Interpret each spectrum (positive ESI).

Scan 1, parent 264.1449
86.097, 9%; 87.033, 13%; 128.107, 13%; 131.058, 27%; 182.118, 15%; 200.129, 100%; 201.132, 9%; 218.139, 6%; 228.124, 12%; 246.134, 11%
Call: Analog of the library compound (CC(C)(C)C(N)C(=O)OCC(=O)C(O)C(O)C(O)CO); mass difference -30.0106, -CH2O. 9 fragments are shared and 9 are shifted. Formula C11H21NO6, [M+H]+. Treat the relationship as a lead only. Elutes at 25 s.
Fragment ions: 246.134: C11H20NO5+; 228.124: C11H18NO4+; 218.139: C10H20NO4+; 200.129: C10H18NO3+; 182.118: C10H16NO2+; 128.107: C7H14NO+; 86.097: C5H12N+

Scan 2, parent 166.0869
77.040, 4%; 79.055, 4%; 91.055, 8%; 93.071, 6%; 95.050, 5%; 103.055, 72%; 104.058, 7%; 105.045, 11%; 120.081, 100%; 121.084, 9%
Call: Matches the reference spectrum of Phenylalanine. Formula C9H11NO2, ion [M+H]+, structure c1(CC(N)C(=O)O)ccccc1. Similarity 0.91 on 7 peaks. Elutes at 30 s.
Fragment ions: 120.081: C8H10N+ phenylalanine immonium; 103.055: C8H7+; 95.050: C6H7O+; 93.071: C7H9+; 91.055: C7H7+ benzyl/tropylium; 79.055: C6H7+

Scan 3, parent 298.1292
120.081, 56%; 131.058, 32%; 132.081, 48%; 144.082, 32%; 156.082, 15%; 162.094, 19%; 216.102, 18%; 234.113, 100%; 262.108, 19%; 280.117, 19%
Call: Ion C14H20NO6+, likely [M+H]+ of C14H19NO6; structure open. Confidence 0.99. Elutes at 33 s.
Fragment ions: 262.108: C14H16NO4+; 234.113: C13H16NO3+; 216.102: C13H14NO2+; 156.082: C11H10N+; 144.082: C10H10N+; 132.081: C9H10N+; 120.081: C8H10N+
Candidates for C14H19NO6 [M+H]+, with the chance of each: O=C(O)C(Cc1ccccc1)NCC1(O)OCC(O)C1O (0.28); O=CC(NC(Cc1ccccc1)C(=O)O)C(O)C(O)CO (in silico) (0.05); O=C(O)C(Cc1ccccc1)N=CC(O)C(O)C(O)CO (in silico) (0.03); none of these (0.64)

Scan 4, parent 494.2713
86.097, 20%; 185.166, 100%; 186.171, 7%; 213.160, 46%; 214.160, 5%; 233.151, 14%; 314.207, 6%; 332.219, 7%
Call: Ion C21H40N3O10+, likely [M+H]+ of C21H39N3O10; structure open. Confidence 0.98. Elutes at 50 s.
Fragment ions: 332.219: C15H30N3O5+; 314.207: C15H28N3O4+; 233.151: C10H21N2O4+; 214.160: C15H20N+; 213.160: C11H21N2O2+; 185.166: C10H21N2O+; 86.097: C5H12N+

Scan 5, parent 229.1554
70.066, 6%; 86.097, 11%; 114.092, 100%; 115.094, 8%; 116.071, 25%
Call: Ion C11H21N2O3+, likely [M+H]+ of C11H20N2O3; structure open. Confidence 0.95. Elutes at 64 s.
Fragment ions: 116.071: C5H10NO2+; 114.092: C6H12NO+; 86.097: C5H12N+; 70.066: C4H8N+

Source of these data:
Source given for the study: food metagenome
MS platform: maXis
Sample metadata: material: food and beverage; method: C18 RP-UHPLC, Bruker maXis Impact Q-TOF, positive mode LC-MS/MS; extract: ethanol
Dataset: Global Foodomics dataset 3500
